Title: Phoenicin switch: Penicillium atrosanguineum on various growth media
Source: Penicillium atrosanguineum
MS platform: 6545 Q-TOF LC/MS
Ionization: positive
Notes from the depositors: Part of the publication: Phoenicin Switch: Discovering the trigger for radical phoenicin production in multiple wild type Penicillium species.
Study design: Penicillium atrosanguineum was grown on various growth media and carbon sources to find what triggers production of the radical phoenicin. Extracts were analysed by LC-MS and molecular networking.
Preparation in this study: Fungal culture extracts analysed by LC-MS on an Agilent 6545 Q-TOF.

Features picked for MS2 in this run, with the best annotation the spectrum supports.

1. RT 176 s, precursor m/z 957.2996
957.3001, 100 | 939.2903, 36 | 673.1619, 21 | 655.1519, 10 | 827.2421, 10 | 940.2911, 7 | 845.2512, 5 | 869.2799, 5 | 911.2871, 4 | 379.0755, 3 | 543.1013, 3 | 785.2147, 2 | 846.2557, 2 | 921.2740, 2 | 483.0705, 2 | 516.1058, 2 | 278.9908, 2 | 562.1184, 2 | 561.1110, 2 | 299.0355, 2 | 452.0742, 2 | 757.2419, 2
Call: Unassigned.

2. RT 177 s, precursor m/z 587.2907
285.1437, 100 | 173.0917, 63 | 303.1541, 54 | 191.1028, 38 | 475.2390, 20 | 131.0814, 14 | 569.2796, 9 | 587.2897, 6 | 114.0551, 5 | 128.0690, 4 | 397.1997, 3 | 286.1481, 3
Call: Fragments: 303.1541 C13H23N2O6+, 285.1437 C13H21N2O5+, 191.1028 C7H15N2O4+, 173.0917 C7H13N2O3+. C26H43N4O11+; most likely C26H42N4O11 as [M+H]+. No structure assigned. Estimated probability 0.96.
Structure candidates for C26H42N4O11 [M+H]+, most likely first: CC(=O)NC(CCCN(O)C(=O)C=C(C)CCOC(=O)C(CCCN(O)C(=O)C=C(C)CCO)NC(C)=O)C(=O)O (in silico) (22%); other (78%)

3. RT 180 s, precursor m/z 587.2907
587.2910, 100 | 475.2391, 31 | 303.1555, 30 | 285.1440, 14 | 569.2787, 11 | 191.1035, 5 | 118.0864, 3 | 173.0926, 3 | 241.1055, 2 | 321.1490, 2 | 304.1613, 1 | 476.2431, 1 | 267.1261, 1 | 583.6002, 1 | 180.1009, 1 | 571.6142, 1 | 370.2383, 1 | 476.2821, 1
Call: C26H43N4O11+; most likely C26H42N4O11 as [M+H]+. No structure assigned. Estimated probability 0.90.
Structure candidates for C26H42N4O11 [M+H]+, most likely first: CC(=O)NC(CCCN(O)C(=O)C=C(C)CCOC(=O)C(CCCN(O)C(=O)C=C(C)CCO)NC(C)=O)C(=O)O (in silico) (22%); other (78%)

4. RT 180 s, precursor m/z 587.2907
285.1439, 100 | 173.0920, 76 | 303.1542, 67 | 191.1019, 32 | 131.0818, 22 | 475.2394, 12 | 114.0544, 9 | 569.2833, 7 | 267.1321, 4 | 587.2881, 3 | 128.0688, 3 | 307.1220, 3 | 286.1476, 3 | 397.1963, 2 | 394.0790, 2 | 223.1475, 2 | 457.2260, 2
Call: C26H43N4O11+; most likely C26H42N4O11 as [M+H]+. No structure assigned. Estimated probability 0.96.
Structure candidates for C26H42N4O11 [M+H]+, most likely first: CC(=O)NC(CCCN(O)C(=O)C=C(C)CCOC(=O)C(CCCN(O)C(=O)C=C(C)CCO)NC(C)=O)C(=O)O (in silico) (22%); other (78%)

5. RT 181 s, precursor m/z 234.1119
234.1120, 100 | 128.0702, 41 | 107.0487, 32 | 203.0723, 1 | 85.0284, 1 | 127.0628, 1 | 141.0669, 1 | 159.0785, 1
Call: Main product ions: 128.0702 C6H10NO2+, 107.0487 C7H7O+. Best ion formula, uncertain: C13H16NO3+. Estimated probability 0.64.

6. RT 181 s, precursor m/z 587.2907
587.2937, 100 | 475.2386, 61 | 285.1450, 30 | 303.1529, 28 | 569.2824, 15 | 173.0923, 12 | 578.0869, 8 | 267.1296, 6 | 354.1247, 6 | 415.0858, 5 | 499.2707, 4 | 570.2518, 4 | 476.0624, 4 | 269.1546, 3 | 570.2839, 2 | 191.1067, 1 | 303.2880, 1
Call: Main product ions: 569.2824 C26H41N4O10+, 475.2386 C20H35N4O9+, 303.1529 C13H23N2O6+, 285.1450 C13H21N2O5+. C26H43N4O11+; most likely C26H42N4O11 as [M+H]+. No structure assigned. Class: Carboxylic acids and derivatives. Estimated probability 0.92.
Structure candidates for C26H42N4O11 [M+H]+, most likely first: CC(=O)NC(CCCN(O)C(=O)C=C(C)CCOC(=O)C(CCCN(O)C(=O)C=C(C)CCO)NC(C)=O)C(=O)O (in silico) (21%); other (79%)

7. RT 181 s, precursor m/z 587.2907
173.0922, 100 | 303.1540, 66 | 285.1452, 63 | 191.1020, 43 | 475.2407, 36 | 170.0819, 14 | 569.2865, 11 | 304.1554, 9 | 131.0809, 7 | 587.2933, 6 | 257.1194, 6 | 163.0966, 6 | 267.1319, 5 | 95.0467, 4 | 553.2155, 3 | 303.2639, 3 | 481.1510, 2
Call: C26H43N4O11+; most likely C26H42N4O11 as [M+H]+. No structure assigned. Estimated probability 0.95.
Structure candidates for C26H42N4O11 [M+H]+, most likely first: CC(=O)NC(CCCN(O)C(=O)C=C(C)CCOC(=O)C(CCCN(O)C(=O)C=C(C)CCO)NC(C)=O)C(=O)O (in silico) (22%); other (78%)

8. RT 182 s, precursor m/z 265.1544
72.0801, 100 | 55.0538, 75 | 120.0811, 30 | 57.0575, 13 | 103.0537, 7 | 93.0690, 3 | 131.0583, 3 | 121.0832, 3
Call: Fragment formulas: 120.0811 C8H10N+, 103.0537 C8H7+, 93.0690 C7H9+, 72.0801 C4H10N+, 55.0538 C4H7+. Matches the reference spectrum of Valylphenylalanine. Formula C14H20N2O3, ion [M+H]+, structure CC(C)C(N)C(=O)NC(Cc1ccccc1)C(=O)O. (Carboxylic acids and derivatives)

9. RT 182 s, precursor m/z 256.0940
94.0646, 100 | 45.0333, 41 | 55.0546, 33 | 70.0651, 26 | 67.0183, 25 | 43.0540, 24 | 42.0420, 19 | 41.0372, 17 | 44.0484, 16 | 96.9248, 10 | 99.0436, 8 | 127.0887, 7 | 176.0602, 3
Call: C13H15NNaO3+; most likely C13H15NO3 as [M+Na]+. No structure assigned. This ion alone may not settle the call. Estimated probability 0.90.

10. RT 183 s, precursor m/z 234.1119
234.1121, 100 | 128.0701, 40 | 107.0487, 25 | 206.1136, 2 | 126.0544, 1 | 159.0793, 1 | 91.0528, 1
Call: Best ion formula, uncertain: C13H16NO3+. Estimated probability 0.64.

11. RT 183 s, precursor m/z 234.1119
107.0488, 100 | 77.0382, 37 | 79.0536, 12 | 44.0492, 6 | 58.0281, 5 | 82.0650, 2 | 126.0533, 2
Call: The ion is C13H16NO3+. Estimated probability 1.00.

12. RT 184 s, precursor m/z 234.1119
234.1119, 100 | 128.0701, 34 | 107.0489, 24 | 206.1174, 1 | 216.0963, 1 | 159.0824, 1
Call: Best ion formula, uncertain: C13H16NO3+. Estimated probability 0.64.

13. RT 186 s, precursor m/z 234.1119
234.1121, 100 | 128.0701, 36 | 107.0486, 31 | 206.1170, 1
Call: Best ion formula, uncertain: C13H16NO3+. Estimated probability 0.64.

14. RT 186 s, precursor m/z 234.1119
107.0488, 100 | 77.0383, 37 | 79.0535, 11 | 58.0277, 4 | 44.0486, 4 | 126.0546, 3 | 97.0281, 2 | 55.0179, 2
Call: The ion is C13H16NO3+. Estimated probability 1.00.

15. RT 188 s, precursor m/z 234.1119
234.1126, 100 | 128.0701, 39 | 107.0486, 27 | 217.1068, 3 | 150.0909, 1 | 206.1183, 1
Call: Best ion formula, uncertain: C13H16NO3+. Estimated probability 0.64.

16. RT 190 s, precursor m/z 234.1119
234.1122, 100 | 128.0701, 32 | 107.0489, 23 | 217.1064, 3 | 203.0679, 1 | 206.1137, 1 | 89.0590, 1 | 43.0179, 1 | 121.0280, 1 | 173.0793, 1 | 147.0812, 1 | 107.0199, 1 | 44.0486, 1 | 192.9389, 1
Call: Fragment formulas: 128.0701 C6H10NO2+, 107.0489 C7H7O+. Best ion formula, uncertain: C13H16NO3+. Estimated probability 0.64.

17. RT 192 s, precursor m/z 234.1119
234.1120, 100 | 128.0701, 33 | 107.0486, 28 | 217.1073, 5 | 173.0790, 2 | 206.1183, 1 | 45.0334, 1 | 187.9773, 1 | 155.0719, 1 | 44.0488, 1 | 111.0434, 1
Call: Best ion formula, uncertain: C13H16NO3+. Estimated probability 0.64.

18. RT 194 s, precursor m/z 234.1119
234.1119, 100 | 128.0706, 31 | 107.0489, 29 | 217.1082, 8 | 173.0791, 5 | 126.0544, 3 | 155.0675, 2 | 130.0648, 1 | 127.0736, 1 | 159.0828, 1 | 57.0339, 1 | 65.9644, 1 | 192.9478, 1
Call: Best ion formula, uncertain: C13H16NO3+. Estimated probability 0.64.

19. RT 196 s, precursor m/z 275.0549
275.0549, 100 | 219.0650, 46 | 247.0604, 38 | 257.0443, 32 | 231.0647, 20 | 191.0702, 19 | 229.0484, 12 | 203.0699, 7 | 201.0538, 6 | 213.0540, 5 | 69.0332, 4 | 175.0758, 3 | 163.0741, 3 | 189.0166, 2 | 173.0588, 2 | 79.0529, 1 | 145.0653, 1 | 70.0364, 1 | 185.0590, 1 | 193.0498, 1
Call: Main product ions: 247.0604 C13H11O5+, 219.0650 C12H11O4+. C14H11O6+; most likely C14H10O6 as [M+H]+. No structure assigned. Estimated probability 0.71.
Structure candidates for C14H10O6 [M+H]+, most likely first: 3,4,8,9-tetrahydroxy-1-methylbenzo[c]chromen-6-one, Cc1cc(O)c(O)c2oc(=O)c3cc(O)c(O)cc3c12 (6%); 3,4,9,10-tetrahydroxy-8-methylbenzo[c]chromen-6-one, Cc1cc2c(=O)oc3c(O)c(O)ccc3c2c(O)c1O (4%); 1,2,3-trihydroxy-6-methoxyxanthen-9-one, COc1ccc2c(=O)c3c(O)c(O)c(O)cc3oc2c1 (4%); other (86%)

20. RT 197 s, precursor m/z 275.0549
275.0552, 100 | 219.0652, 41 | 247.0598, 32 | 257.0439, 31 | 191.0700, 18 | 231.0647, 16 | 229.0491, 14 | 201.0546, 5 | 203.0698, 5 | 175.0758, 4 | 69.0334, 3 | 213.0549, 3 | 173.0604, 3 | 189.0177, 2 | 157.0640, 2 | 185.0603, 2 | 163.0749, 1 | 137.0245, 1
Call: C14H11O6+; most likely C14H10O6 as [M+H]+. No structure assigned. Estimated probability 0.71.
Structure candidates for C14H10O6 [M+H]+, most likely first: 3,4,8,9-tetrahydroxy-1-methylbenzo[c]chromen-6-one, Cc1cc(O)c(O)c2oc(=O)c3cc(O)c(O)cc3c12 (6%); 3,4,9,10-tetrahydroxy-8-methylbenzo[c]chromen-6-one, Cc1cc2c(=O)oc3c(O)c(O)ccc3c2c(O)c1O (4%); 1,2,3-trihydroxy-6-methoxyxanthen-9-one, COc1ccc2c(=O)c3c(O)c(O)c(O)cc3oc2c1 (4%); other (86%)
